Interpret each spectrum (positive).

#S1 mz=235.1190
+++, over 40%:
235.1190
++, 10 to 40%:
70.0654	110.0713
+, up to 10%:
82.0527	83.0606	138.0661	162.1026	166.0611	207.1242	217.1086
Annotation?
[M+H]+, C11H14N4O2, O=C1NC(Cc2cnc[nH]2)C(=O)N2CCCC12, Cyclo(his-pro) [level 2]. Compound class: Organic acids and derivatives / Carboxylic acids and derivatives. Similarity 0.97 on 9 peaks. Retention time: 0.3 min.
Peak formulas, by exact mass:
- 70.0654 = C4H8N+ loss of C7H7N3O2
- 110.0713 = C5H8N3+ loss of C6H7NO2
- 138.0661 = C6H8N3O+ loss of C5H7NO
- 162.1026 = C9H12N3+ loss of C2H3NO2
- 166.0611 = C7H8N3O2+ loss of C4H7N
- 207.1242 = C10H15N4O+ loss of CO
- 217.1086 = C11H13N4O+ loss of H2O
- 235.1190 = C11H15N4O2+ (precursor)

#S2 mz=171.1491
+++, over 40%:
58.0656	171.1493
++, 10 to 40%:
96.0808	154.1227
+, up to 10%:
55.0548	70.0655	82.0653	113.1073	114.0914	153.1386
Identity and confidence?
Likely formula C9H18N2O ([M+H]+, ion C9H19N2O+). Retention time: 0.3 min.
Structure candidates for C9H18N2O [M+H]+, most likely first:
- CC1(C)CC(=NO)CC(C)(C)N1, p=0.38
- not listed, p=0.62
Peak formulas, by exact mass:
- 55.0548 = C4H7+ loss of C5H12N2O
- 58.0656 = C3H8N+ loss of C6H11NO
- 70.0655 = C4H8N+ loss of C5H11NO
- 96.0808 = C6H10N+ loss of C3H9NO
- 113.1073 = C6H13N2+ loss of C3H6O
- 114.0914 = C6H12NO+ loss of C3H7N
- 153.1386 = C9H17N2+ loss of H2O
- 154.1227 = C9H16NO+ loss of NH3
- 171.1493 = C9H19N2O+ (precursor)

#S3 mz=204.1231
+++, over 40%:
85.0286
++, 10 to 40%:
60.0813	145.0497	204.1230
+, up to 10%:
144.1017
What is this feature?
Ion formula C9H18NO4+; adduct and structure open. Class: Carboxylic acids and derivatives. Retention time: 0.3 min.
Peak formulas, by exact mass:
- 60.0813 = C3H10N+ loss of C6H8O4
- 85.0286 = C4H5O2+ loss of C5H13NO2
- 145.0497 = C6H9O4+ loss of C3H9N
- 204.1230 = C9H18NO4+ (precursor)

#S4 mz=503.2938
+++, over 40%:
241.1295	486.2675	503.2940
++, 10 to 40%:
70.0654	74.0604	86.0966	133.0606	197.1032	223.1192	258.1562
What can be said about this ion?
Likely formula C20H38N8O7 ([M+H]+, ion C20H39N8O7+). Retention time: 0.6 min.
Peak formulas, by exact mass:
- 70.0654 = C4H8N+
- 74.0604 = C3H8NO+
- 86.0966 = C5H12N+
- 133.0606 = C4H9N2O3+
- 223.1192 = C10H15N4O2+
- 241.1295 = C10H17N4O3+
- 258.1562 = C10H20N5O3+
- 486.2675 = C20H36N7O7+ loss of NH3
- 503.2940 = C20H39N8O7+ (precursor)

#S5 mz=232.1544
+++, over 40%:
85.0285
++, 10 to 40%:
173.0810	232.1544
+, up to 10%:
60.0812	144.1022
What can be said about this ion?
CAR 4:0, C11H22NO4, [M]+ (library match). Class: acylcarnitine. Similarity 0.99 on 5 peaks. Retention time: 0.6 min.
Peak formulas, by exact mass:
- 60.0812 = C3H10N+ loss of C8H12O4
- 85.0285 = C4H5O2+ loss of C7H17NO2
- 144.1022 = C7H14NO2+ loss of C4H8O2
- 173.0810 = C8H13O4+ loss of C3H9N
- 232.1544 = C11H22NO4+ (precursor)

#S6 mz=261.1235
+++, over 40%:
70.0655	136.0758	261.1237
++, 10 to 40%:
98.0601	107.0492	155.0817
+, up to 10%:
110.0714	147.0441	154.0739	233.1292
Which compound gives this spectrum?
Putatively cyclo(tyrosyl-prolyl) (C14H16N2O3, [M+H]+): O=C1C(Cc2ccc(O)cc2)N=C(O)C2CCCN12. Retention time: 1.3 min.
Peak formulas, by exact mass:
- 70.0655 = C4H8N+ pyrrolinium (proline/pyrrolidine immonium)
- 98.0601 = C5H8NO+ loss of C9H9NO2
- 107.0492 = C7H7O+ hydroxybenzyl
- 136.0758 = C8H10NO+ tyrosine immonium
- 147.0441 = C9H7O2+ loss of C5H10N2O
- 155.0817 = C7H11N2O2+ (*C1N=C(O)C2CCCN2C1=O)
- 233.1292 = C13H17N2O2+ loss of CO
- 261.1237 = C14H17N2O3+ (precursor)

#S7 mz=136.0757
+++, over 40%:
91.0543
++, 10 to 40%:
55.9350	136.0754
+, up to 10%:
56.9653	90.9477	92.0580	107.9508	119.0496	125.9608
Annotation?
Ion formula C8H10NO+; adduct and structure open. Class: Benzene and substituted derivatives. Retention time: 1.6 min.
Peak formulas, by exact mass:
- 91.0543 = C7H7+ loss of CH3NO
- 119.0496 = C8H7O+ loss of NH3
- 136.0754 = C8H10NO+ (precursor)

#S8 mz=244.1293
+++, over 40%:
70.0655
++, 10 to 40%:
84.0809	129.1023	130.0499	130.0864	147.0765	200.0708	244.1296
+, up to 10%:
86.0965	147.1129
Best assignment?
Ion formula C10H18N3O4+; adduct and structure open. Class: Carboxylic acids and derivatives. Retention time: 1.8 min.
Peak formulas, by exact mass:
- 70.0655 = C4H8N+ loss of C6H10N2O4
- 84.0809 = C5H10N+ loss of C5H8N2O4
- 86.0965 = C5H12N+ loss of C5H6N2O4
- 129.1023 = C6H13N2O+ loss of C4H5NO3
- 130.0499 = C5H8NO3+ loss of C5H10N2O
- 130.0864 = C6H12NO2+ loss of C4H6N2O2
- 147.0765 = C5H11N2O3+ loss of C5H7NO
- 147.1129 = C6H15N2O2+ loss of C4H3NO2
- 244.1296 = C10H18N3O4+ (precursor)

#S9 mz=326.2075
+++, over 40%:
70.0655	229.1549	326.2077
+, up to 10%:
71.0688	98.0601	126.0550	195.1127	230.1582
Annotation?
Ion formula C16H28N3O4+; adduct and structure open. Retention time: 2.0 min.
Peak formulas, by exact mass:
- 70.0655 = C4H8N+
- 98.0601 = C5H8NO+
- 126.0550 = C6H8NO2+
- 195.1127 = C10H15N2O2+ loss of C6H13NO2
- 229.1549 = C11H21N2O3+ loss of C5H7NO
- 326.2077 = C16H28N3O4+ (precursor)

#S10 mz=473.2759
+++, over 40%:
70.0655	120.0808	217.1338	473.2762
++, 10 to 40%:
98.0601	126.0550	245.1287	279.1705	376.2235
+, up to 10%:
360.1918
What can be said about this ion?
Likely formula C25H36N4O5 ([M+H]+, ion C25H37N4O5+). Retention time: 2.1 min.
Structure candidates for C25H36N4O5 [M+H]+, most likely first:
- CC(C)CC(NC(=O)C(Cc1ccccc1)NC(=O)C1CCCN1C(=O)C1CCCN1)C(=O)O (in silico), p=0.16
- CCC(C)C(NC(=O)C(Cc1ccccc1)NC(=O)C1CCCN1C(=O)C1CCCN1)C(=O)O (in silico), p=0.07
- not listed, p=0.77
Peak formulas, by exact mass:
- 70.0655 = C4H8N+
- 98.0601 = C5H8NO+
- 120.0808 = C8H10N+
- 126.0550 = C6H8NO2+
- 217.1338 = C13H17N2O+
- 245.1287 = C14H17N2O2+
- 279.1705 = C15H23N2O3+ loss of C10H14N2O2
- 360.1918 = C19H26N3O4+ loss of C6H11NO
- 376.2235 = C20H30N3O4+ loss of C5H7NO
- 473.2762 = C25H37N4O5+ (precursor)

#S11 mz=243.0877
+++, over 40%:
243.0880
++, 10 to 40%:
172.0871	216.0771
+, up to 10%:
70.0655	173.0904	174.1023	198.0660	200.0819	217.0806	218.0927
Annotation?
[M+H]+ of lumichrome (C12H10N4O2); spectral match. Cc1cc2nc3nc(O)nc(O)c3nc2cc1C. Class: Organoheterocyclic compounds / Pteridines and derivatives. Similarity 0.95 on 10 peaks. Retention time: 2.1 min.
Peak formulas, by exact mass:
- 172.0871 = C10H10N3+ loss of C2HNO2
- 198.0660 = C11H8N3O+ loss of CH3NO
- 200.0819 = C11H10N3O+ loss of HNCO
- 216.0771 = C11H10N3O2+ loss of HCN
- 243.0880 = C12H11N4O2+ (precursor)

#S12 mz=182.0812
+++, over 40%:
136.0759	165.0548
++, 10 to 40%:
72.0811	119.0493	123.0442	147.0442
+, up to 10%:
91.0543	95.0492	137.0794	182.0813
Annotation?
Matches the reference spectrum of Tyrosine. Formula C9H11NO3, ion [M+H]+, structure NC(Cc1ccc(O)cc1)C(=O)O. Compound class: Carboxylic acids and derivatives. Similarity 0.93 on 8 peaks. Retention time: 2.2 min.
Peak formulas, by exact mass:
- 91.0543 = C7H7+ loss of C2H5NO3
- 95.0492 = C6H7O+ loss of C3H5NO2
- 119.0493 = C8H7O+ loss of CH5NO2
- 123.0442 = C7H7O2+ loss of C2H5NO
- 136.0759 = C8H10NO+ loss of CH2O2
- 147.0442 = C9H7O2+ loss of H2O + NH3
- 165.0548 = C9H9O3+ loss of NH3
- 182.0813 = C9H12NO3+ (precursor)

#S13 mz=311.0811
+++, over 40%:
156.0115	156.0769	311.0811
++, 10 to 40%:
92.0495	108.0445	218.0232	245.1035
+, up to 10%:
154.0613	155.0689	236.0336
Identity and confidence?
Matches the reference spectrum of Sulfadimethoxine. Formula C12H14N4O4S, ion [M+H]+, structure COc1cc(NS(=O)(=O)c2ccc(N)cc2)nc(OC)n1. Could also be Sulfadoxine (COc1ncnc(NS(=O)(=O)c2ccc(N)cc2)c1OC). Retention time: 2.2 min.
Peak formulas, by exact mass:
- 92.0495 = C6H6N+
- 108.0445 = C6H6NO+
- 154.0613 = C6H8N3O2+ loss of C6H7NO2S
- 156.0115 = C6H6NO2S+ loss of C6H9N3O2
- 156.0769 = C6H10N3O2+ loss of C6H5NO2S
- 218.0232 = C6H8N3O4S+ loss of C6H7N
- 245.1035 = C12H13N4O2+ loss of H2O2S
- 311.0811 = C12H15N4O4S+ (precursor)

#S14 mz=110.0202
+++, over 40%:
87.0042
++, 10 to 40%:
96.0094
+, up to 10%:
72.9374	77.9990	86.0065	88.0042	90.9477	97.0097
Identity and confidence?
Not annotated. Retention time: 2.2 min.

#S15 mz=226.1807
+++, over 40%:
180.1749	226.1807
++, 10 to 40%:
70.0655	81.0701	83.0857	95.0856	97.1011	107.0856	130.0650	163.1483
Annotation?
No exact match. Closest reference: FA 13:1;O2 ([M+H-H2O]+ 227.1642), shifted by -0.9840 (+HN -O). 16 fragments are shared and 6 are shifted. That gives C13H24NO2+. Treat the relationship as a lead only. Retention time: 2.2 min.
Peak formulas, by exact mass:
- 70.0655 = C4H8N+ loss of C9H16O2
- 81.0701 = C6H9+ loss of C7H15NO2
- 83.0857 = C6H11+ loss of C7H13NO2
- 95.0856 = C7H11+ loss of C6H13NO2
- 97.1011 = C7H13+ loss of C6H11NO2
- 107.0856 = C8H11+ loss of C5H13NO2
- 163.1483 = C12H19+ loss of CH5NO2
- 180.1749 = C12H22N+ loss of CH2O2
- 226.1807 = C13H24NO2+ (precursor)

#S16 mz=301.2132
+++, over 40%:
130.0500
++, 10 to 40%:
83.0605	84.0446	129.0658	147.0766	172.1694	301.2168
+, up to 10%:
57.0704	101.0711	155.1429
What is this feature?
C15H28N2O4, seen as [M+H]+. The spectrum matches Gln-C10:0, O=C(N)CCC(NC(=O)CCCCCCCCC)C(=O)O (MSI level 2). Retention time: 2.3 min.
Peak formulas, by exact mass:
- 57.0704 = C4H9+ (*CCCC)
- 83.0605 = C4H7N2+
- 84.0446 = C4H6NO+
- 101.0711 = C4H9N2O+
- 129.0658 = C5H9N2O2+ loss of C10H20O2
- 130.0500 = C5H8NO3+ (*C(CCC(N)=O)C(=O)O)
- 147.0766 = C5H11N2O3+ (*NC(CCC(N)=O)C(=O)O)
- 155.1429 = C10H19O+ (*C(=O)CCCCCCCCC)
- 172.1694 = C10H22NO+ (*NC(=O)CCCCCCCCC)

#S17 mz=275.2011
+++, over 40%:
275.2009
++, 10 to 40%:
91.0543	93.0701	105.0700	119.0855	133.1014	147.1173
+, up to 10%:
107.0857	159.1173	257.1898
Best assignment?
Ion formula C18H27O2+; adduct and structure open. Retention time: 2.3 min.
Peak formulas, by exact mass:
- 91.0543 = C7H7+ loss of C11H20O2
- 93.0701 = C7H9+ loss of C11H18O2
- 105.0700 = C8H9+ loss of C10H18O2
- 107.0857 = C8H11+ loss of C10H16O2
- 119.0855 = C9H11+ loss of C9H16O2
- 133.1014 = C10H13+ loss of C8H14O2
- 147.1173 = C11H15+ loss of C7H12O2
- 159.1173 = C12H15+ loss of C6H12O2
- 257.1898 = C18H25O+ loss of H2O
- 275.2009 = C18H27O2+ (precursor)

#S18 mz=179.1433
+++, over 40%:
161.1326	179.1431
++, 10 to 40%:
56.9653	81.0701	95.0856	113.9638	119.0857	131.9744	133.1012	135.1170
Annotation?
Ion formula C12H19O+; adduct and structure open. Retention time: 2.3 min.
Peak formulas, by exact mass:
- 81.0701 = C6H9+ loss of C6H10O
- 95.0856 = C7H11+ loss of C5H8O
- 119.0857 = C9H11+ loss of C3H8O
- 133.1012 = C10H13+ loss of C2H6O
- 135.1170 = C10H15+ loss of C2H4O
- 161.1326 = C12H17+ loss of H2O
- 179.1431 = C12H19O+ (precursor)

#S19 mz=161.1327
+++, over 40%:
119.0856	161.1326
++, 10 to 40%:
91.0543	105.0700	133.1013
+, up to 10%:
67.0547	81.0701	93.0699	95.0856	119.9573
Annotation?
Ion formula C12H17+; adduct and structure open. Retention time: 2.3 min.
Structure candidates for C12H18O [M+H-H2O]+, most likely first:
- CC1(C)C2CC=C(C3(O)CC3)C1C2, p=0.06
- 2-ethenyl-6-ethylidenebicyclo[2.2.2]octan-2-ol, C=CC1(O)CC2CCC1C(=CC)C2, p=0.06
- not listed, p=0.88
Peak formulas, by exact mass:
- 67.0547 = C5H7+ loss of C7H10
- 81.0701 = C6H9+ loss of C6H8
- 91.0543 = C7H7+ loss of C5H10
- 93.0699 = C7H9+ loss of C5H8
- 95.0856 = C7H11+ loss of C5H6
- 105.0700 = C8H9+ loss of C4H8
- 119.0856 = C9H11+ loss of C3H6
- 133.1013 = C10H13+ loss of C2H4
- 161.1326 = C12H17+ (precursor)

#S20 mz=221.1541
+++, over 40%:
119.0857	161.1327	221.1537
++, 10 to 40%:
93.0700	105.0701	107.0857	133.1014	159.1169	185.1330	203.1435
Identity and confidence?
Likely formula C14H20O2 ([M+H]+, ion C14H21O2+). Retention time: 2.3 min.
Peak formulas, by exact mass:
- 93.0700 = C7H9+ loss of C7H12O2
- 105.0701 = C8H9+ loss of C6H12O2
- 107.0857 = C8H11+ loss of C6H10O2
- 119.0857 = C9H11+ loss of C5H10O2
- 133.1014 = C10H13+ loss of C4H8O2
- 159.1169 = C12H15+ loss of C2H6O2
- 161.1327 = C12H17+ loss of C2H4O2
- 185.1330 = C14H17+ loss of 2 H2O
- 203.1435 = C14H19O+ loss of H2O
- 221.1537 = C14H21O2+ (precursor)

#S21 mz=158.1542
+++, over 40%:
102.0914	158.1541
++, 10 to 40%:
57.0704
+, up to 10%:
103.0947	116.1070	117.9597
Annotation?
Likely formula C9H19NO ([M+H]+, ion C9H20NO+). Retention time: 2.3 min.
Peak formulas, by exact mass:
- 57.0704 = C4H9+ loss of C5H11NO
- 102.0914 = C5H12NO+ loss of C4H8
- 158.1541 = C9H20NO+ (precursor)

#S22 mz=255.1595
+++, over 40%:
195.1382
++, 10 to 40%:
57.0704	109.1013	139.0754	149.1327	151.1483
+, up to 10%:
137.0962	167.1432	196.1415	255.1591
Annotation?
Ion formula C14H23O4+; adduct and structure open. Retention time: 2.3 min.
Peak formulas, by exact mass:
- 57.0704 = C4H9+ loss of C10H14O4
- 109.1013 = C8H13+ loss of C6H10O4
- 137.0962 = C9H13O+ loss of C5H10O3
- 139.0754 = C8H11O2+ loss of C6H12O2
- 149.1327 = C11H17+ loss of C3H6O4
- 151.1483 = C11H19+ loss of C3H4O4
- 167.1432 = C11H19O+ loss of C3H4O3
- 195.1382 = C12H19O2+ loss of C2H4O2
- 255.1591 = C14H23O4+ (precursor)

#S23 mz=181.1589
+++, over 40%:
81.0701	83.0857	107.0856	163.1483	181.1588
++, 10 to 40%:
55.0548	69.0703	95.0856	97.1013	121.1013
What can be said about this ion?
Ion formula C12H21O+; adduct and structure open. Retention time: 2.3 min.
Peak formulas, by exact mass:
- 55.0548 = C4H7+ loss of C8H14O
- 69.0703 = C5H9+ loss of C7H12O
- 81.0701 = C6H9+ loss of C6H12O
- 83.0857 = C6H11+ loss of C6H10O
- 95.0856 = C7H11+ loss of C5H10O
- 97.1013 = C7H13+ loss of C5H8O
- 107.0856 = C8H11+ loss of C4H10O
- 121.1013 = C9H13+ loss of C3H8O
- 163.1483 = C12H19+ loss of H2O
- 181.1588 = C12H21O+ (precursor)

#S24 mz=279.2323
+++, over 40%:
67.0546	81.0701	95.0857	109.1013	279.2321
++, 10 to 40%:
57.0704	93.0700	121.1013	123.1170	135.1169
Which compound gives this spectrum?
Ion formula C18H31O2+; adduct and structure open. Class: Fatty Acyls. Retention time: 2.3 min.
Peak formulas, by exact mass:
- 57.0704 = C4H9+
- 67.0546 = C5H7+
- 81.0701 = C6H9+ loss of C12H22O2
- 93.0700 = C7H9+ loss of C11H22O2
- 95.0857 = C7H11+ loss of C11H20O2
- 109.1013 = C8H13+ loss of C10H18O2
- 121.1013 = C9H13+ loss of C9H18O2
- 123.1170 = C9H15+ loss of C9H16O2
- 135.1169 = C10H15+ loss of C8H16O2
- 279.2321 = C18H31O2+ (precursor)

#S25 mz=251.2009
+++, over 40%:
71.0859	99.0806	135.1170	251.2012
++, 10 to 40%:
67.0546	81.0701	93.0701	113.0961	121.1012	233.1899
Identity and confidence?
Ion formula C16H27O2+; adduct and structure open. Retention time: 2.4 min.
Peak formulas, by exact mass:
- 67.0546 = C5H7+ loss of C11H20O2
- 71.0859 = C5H11+ loss of C11H16O2
- 81.0701 = C6H9+ loss of C10H18O2
- 93.0701 = C7H9+ loss of C9H18O2
- 99.0806 = C6H11O+ loss of C10H16O
- 113.0961 = C7H13O+ loss of C9H14O
- 121.1012 = C9H13+ loss of C7H14O2
- 135.1170 = C10H15+ loss of C6H12O2
- 233.1899 = C16H25O+ loss of H2O
- 251.2012 = C16H27O2+ (precursor)

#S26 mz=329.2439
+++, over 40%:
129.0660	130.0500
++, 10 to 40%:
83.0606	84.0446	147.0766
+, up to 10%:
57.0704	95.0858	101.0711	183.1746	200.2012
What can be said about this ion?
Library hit: CCCCCCCCCCCC(=O)NC(CCC(N)=O)C(=O)O; C17H32N2O4; [M+H]+. Chain isomers are possible. Retention time: 2.4 min.
Peak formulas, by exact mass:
- 57.0704 = C4H9+
- 83.0606 = C4H7N2+
- 84.0446 = C4H6NO+
- 95.0858 = C7H11+
- 101.0711 = C4H9N2O+
- 129.0660 = C5H9N2O2+
- 130.0500 = C5H8NO3+ loss of C12H25NO
- 147.0766 = C5H11N2O3+ loss of C12H22O
- 183.1746 = C12H23O+ loss of C5H10N2O3
- 200.2012 = C12H26NO+ loss of C5H7NO3

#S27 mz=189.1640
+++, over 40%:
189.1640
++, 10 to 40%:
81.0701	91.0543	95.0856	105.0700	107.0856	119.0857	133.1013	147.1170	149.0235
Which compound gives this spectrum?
Ion formula C14H21+; adduct and structure open. Retention time: 2.4 min.
Peak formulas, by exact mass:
- 81.0701 = C6H9+ loss of C8H12
- 91.0543 = C7H7+ loss of C7H14
- 95.0856 = C7H11+ loss of C7H10
- 105.0700 = C8H9+ loss of C6H12
- 107.0856 = C8H11+ loss of C6H10
- 119.0857 = C9H11+ loss of C5H10
- 133.1013 = C10H13+ loss of C4H8
- 147.1170 = C11H15+ loss of C3H6
- 189.1640 = C14H21+ (precursor)

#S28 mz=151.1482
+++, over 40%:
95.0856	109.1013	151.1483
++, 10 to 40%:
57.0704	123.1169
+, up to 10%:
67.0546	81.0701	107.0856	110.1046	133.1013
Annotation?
Ion formula C11H19+; adduct and structure open. Retention time: 2.4 min.
Peak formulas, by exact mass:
- 57.0704 = C4H9+ loss of C7H10
- 67.0546 = C5H7+ loss of C6H12
- 81.0701 = C6H9+ loss of C5H10
- 95.0856 = C7H11+ loss of C4H8
- 107.0856 = C8H11+ loss of C3H8
- 109.1013 = C8H13+ loss of C3H6
- 123.1169 = C9H15+ loss of C2H4
- 151.1483 = C11H19+ (precursor)

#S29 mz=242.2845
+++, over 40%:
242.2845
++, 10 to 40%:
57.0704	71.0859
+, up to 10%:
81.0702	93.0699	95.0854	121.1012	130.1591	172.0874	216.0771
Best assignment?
Ion formula C16H36N+; adduct and structure open. Class: Organonitrogen compounds. Retention time: 2.4 min.
Peak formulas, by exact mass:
- 57.0704 = C4H9+ loss of C12H27N
- 71.0859 = C5H11+ loss of C11H25N
- 130.1591 = C8H20N+ loss of C8H16
- 242.2845 = C16H36N+ (precursor)

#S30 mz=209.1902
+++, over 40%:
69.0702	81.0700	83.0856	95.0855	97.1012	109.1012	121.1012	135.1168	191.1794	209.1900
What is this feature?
Ion formula C14H25O+; adduct and structure open. Class: Fatty Acyls. Retention time: 2.4 min.
Peak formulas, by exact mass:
- 69.0702 = C5H9+ loss of C9H16O
- 81.0700 = C6H9+ loss of C8H16O
- 83.0856 = C6H11+ loss of C8H14O
- 95.0855 = C7H11+ loss of C7H14O
- 97.1012 = C7H13+ loss of C7H12O
- 109.1012 = C8H13+ loss of C6H12O
- 121.1012 = C9H13+ loss of C5H12O
- 135.1168 = C10H15+ loss of C4H10O
- 191.1794 = C14H23+ loss of H2O
- 209.1900 = C14H25O+ (precursor)

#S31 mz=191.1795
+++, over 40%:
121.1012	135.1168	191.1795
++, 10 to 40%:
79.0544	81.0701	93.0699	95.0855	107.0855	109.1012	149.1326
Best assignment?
Ion formula C14H23+; adduct and structure open. Possibly an in-source product of S30. Retention time: 2.4 min.
Peak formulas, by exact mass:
- 79.0544 = C6H7+ loss of C8H16
- 81.0701 = C6H9+ loss of C8H14
- 93.0699 = C7H9+ loss of C7H14
- 95.0855 = C7H11+ loss of C7H12
- 107.0855 = C8H11+ loss of C6H12
- 109.1012 = C8H13+ loss of C6H10
- 121.1012 = C9H13+ loss of C5H10
- 135.1168 = C10H15+ loss of C4H8
- 149.1326 = C11H17+ loss of C3H6
- 191.1795 = C14H23+ (precursor)

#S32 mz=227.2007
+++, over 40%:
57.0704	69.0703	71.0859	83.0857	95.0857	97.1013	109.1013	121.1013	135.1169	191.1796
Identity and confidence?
Ion formula C14H27O2+; adduct and structure open. Retention time: 2.5 min.
Peak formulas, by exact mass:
- 57.0704 = C4H9+ loss of C10H18O2
- 69.0703 = C5H9+ loss of C9H18O2
- 71.0859 = C5H11+ loss of C9H16O2
- 83.0857 = C6H11+ loss of C8H16O2
- 95.0857 = C7H11+ loss of C7H16O2
- 97.1013 = C7H13+ loss of C7H14O2
- 109.1013 = C8H13+ loss of C6H14O2
- 121.1013 = C9H13+ loss of C5H14O2
- 191.1796 = C14H23+ loss of 2 H2O

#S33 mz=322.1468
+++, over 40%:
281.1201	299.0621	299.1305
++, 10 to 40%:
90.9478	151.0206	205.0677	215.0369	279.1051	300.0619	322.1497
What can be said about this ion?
Unassigned. Retention time: 2.5 min.

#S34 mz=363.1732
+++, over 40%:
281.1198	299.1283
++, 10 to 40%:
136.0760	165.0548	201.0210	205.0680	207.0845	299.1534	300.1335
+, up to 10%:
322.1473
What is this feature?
Unassigned. Retention time: 2.5 min.

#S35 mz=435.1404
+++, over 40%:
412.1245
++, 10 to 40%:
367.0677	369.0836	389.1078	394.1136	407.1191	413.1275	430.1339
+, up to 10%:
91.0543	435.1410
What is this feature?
No confident match or formula. Retention time: 2.5 min.

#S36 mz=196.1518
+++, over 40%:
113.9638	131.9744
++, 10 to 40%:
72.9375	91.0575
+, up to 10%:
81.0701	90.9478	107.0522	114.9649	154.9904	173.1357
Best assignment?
No confident match or formula. Retention time: 2.5 min.

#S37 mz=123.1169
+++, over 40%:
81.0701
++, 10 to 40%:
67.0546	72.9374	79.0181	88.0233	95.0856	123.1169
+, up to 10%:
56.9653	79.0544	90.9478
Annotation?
Ion formula C9H15+; adduct and structure open. Retention time: 2.6 min.
Peak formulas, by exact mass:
- 67.0546 = C5H7+ loss of C4H8
- 79.0544 = C6H7+ loss of C3H8
- 81.0701 = C6H9+ loss of C3H6
- 95.0856 = C7H11+ loss of C2H4
- 123.1169 = C9H15+ (precursor)

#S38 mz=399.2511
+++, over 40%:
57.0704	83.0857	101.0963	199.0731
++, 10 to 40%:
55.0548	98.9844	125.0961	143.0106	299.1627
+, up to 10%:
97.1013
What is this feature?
Best structure, with high confidence: Tri(butoxyethyl)phosphate, CCCCOCCOP(=O)(OCCOCCCC)OCCOCCCC (C18H39O7P, [M+H]+). Class: Organic phosphoric acids and derivatives. Retention time: 2.6 min.
Structure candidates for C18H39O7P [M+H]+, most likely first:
- Tri(butoxyethyl)phosphate, CCCCOCCOP(=O)(OCCOCCCC)OCCOCCCC, p=0.95
- not listed, p=0.05
Peak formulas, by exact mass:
- 55.0548 = C4H7+
- 57.0704 = C4H9+ (*CCCC)
- 83.0857 = C6H11+
- 97.1013 = C7H13+
- 98.9844 = H4O4P+
- 101.0963 = C6H13O+ (*CCOCCCC)
- 125.0961 = C8H13O+
- 143.0106 = C2H8O5P+
- 199.0731 = C6H16O5P+
- 299.1627 = C12H28O6P+ (*OP(=O)(OCCOCCCC)OCCOCCCC)

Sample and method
Organism listed for the study: Bacteria
Mass spectrometer: Q Exactive
Study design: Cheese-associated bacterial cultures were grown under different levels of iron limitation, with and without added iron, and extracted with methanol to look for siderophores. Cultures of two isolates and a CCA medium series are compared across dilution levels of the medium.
Treatment: iron added
Strain: JB232
Title: Cheese culture extracts 20190516
